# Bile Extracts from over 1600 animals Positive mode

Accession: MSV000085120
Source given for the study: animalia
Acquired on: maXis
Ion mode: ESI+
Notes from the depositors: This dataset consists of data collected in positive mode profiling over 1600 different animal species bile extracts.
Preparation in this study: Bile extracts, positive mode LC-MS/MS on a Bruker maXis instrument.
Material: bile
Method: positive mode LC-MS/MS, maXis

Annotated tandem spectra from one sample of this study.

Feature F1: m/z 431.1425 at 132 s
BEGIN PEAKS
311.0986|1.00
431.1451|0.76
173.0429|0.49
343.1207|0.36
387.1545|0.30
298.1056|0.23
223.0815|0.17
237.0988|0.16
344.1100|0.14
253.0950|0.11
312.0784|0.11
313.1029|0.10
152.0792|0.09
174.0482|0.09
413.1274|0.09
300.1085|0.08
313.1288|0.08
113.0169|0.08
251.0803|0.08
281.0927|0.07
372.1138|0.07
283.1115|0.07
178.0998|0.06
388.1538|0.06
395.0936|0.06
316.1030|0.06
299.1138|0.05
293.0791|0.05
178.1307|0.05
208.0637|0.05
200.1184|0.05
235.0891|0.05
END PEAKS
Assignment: Ion C19H24N2NaO8+, likely [M+Na]+ of C19H24N2O8; structure open. This ion alone may not settle the call. (p = 0.92).
Peak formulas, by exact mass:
- 173.0429 C5H10NaO5+
- 223.0815 C8H15O7+
- 235.0891 C6H16N2NaO6+
- 237.0988 C13H14N2NaO+
- 251.0803 C13H12N2NaO2+
- 281.0927 C16H13N2O3+
- 283.1115 C9H19N2O8+
- 300.1085 C13H18NO7+
- 311.0986 C15H16N2NaO4+
- 313.1288 C15H21O7+
- 316.1030 C13H18NO8+
- 387.1545 C18H24N2NaO6+
- 431.1451 precursor

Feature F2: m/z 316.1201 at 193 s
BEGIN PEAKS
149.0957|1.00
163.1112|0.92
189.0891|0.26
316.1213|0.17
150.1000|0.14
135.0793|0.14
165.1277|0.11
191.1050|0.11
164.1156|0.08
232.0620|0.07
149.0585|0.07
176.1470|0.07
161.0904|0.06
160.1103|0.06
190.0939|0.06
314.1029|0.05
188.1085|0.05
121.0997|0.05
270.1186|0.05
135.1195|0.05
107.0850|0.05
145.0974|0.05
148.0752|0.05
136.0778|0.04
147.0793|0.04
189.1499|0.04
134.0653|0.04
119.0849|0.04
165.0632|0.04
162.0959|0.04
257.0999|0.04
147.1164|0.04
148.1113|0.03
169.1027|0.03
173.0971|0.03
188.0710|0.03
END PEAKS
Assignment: Composition C14H22NO5S+; not identified further. (p = 0.95).
Peak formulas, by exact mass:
- 107.0850 C8H11+
- 135.0793 C9H11O+
- 136.0778 C5H14NOS+
- 147.0793 C10H11O+
- 148.0752 C9H10NO+
- 149.0585 C9H9O2+
- 149.0957 C10H13O+
- 163.1112 C11H15O+
- 165.1277 C11H17O+
- 232.0620 C9H14NO4S+
- 316.1213 precursor

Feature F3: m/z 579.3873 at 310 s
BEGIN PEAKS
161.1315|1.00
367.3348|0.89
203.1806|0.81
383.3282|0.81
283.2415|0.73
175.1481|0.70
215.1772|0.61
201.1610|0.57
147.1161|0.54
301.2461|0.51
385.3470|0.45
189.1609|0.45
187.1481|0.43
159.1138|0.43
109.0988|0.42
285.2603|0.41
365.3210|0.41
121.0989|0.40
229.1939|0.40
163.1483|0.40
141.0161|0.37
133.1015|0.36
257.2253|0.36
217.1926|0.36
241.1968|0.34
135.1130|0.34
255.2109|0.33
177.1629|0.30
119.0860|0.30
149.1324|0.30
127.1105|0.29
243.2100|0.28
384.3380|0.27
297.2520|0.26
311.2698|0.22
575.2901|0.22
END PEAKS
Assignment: Composition C33H55O8+; not identified further. Class: Steroids and steroid derivatives. (p = 0.90).
Peak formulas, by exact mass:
- 119.0860 C9H11+
- 127.1105 C8H15O+
- 133.1015 C10H13+
- 147.1161 C11H15+
- 149.1324 C11H17+
- 161.1315 C12H17+
- 163.1483 C12H19+
- 175.1481 C13H19+
- 177.1629 C13H21+
- 187.1481 C14H19+
- 229.1939 C17H25+
- 243.2100 C18H27+
- 255.2109 C19H27+
- 257.2253 C19H29+
- 283.2415 C21H31+
- 365.3210 C27H41+
- 367.3348 C27H43+
- 383.3282 C27H43O+
- 384.3380 C27H44O+•
- 385.3470 C27H45O+

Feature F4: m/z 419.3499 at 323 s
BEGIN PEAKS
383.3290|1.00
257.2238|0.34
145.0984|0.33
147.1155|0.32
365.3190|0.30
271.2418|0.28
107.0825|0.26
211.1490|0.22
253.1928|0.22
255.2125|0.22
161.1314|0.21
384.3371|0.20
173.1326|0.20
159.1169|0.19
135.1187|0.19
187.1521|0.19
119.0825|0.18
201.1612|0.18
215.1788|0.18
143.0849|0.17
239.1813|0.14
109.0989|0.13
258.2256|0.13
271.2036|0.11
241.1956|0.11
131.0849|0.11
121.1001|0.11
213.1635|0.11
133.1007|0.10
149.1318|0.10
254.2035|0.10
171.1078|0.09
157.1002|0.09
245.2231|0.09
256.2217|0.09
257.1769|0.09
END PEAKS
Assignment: Composition C27H47O3+; not identified further. This ion alone may not settle the call. (p = 0.91).
Peak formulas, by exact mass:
- 121.1001 C9H13+
- 131.0849 C10H11+
- 133.1007 C10H13+
- 143.0849 C11H11+
- 147.1155 C11H15+
- 149.1318 C11H17+
- 157.1002 C12H13+
- 159.1169 C12H15+
- 161.1314 C12H17+
- 173.1326 C13H17+
- 211.1490 C16H19+
- 213.1635 C16H21+
- 215.1788 C16H23+
- 271.2418 C20H31+
- 365.3190 C27H41+
- 383.3290 C27H43O+
- 384.3371 C27H44O+•

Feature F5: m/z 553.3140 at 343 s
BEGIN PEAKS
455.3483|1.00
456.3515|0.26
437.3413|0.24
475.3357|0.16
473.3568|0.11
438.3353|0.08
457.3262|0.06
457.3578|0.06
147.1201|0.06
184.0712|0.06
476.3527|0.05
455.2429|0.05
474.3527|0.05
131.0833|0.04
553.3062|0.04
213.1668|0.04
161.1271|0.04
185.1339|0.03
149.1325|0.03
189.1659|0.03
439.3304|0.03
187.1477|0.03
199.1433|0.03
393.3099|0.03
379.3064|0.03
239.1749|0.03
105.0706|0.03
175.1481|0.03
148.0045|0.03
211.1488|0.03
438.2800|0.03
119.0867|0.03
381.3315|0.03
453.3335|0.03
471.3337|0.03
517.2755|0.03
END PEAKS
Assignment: Ion C28H50NaO7S+, likely [M+Na]+ of C28H50O7S; structure open. Class: Steroids and steroid derivatives. (p = 0.91).
Peak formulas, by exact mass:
- 147.1201 C8H19S+
- 455.3483 C28H48NaO3+
- 457.3262 C27H46NaO4+
- 473.3568 C28H50NaO4+
- 475.3357 C27H48NaO5+

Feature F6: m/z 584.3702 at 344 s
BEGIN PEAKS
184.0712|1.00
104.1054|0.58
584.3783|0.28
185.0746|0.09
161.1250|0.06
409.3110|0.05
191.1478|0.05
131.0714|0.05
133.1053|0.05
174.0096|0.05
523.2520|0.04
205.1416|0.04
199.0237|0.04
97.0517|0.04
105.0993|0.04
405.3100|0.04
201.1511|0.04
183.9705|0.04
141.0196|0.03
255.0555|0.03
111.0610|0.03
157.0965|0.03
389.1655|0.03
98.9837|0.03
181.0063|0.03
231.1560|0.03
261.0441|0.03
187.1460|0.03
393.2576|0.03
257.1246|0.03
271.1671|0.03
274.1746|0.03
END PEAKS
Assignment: lysophosphatidylcholine; LPC 23:5; C31H54NO7P; [M+H]+. The chain is known only by its carbons and double bonds.
Peak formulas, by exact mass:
- 409.3110 C28H41O2+
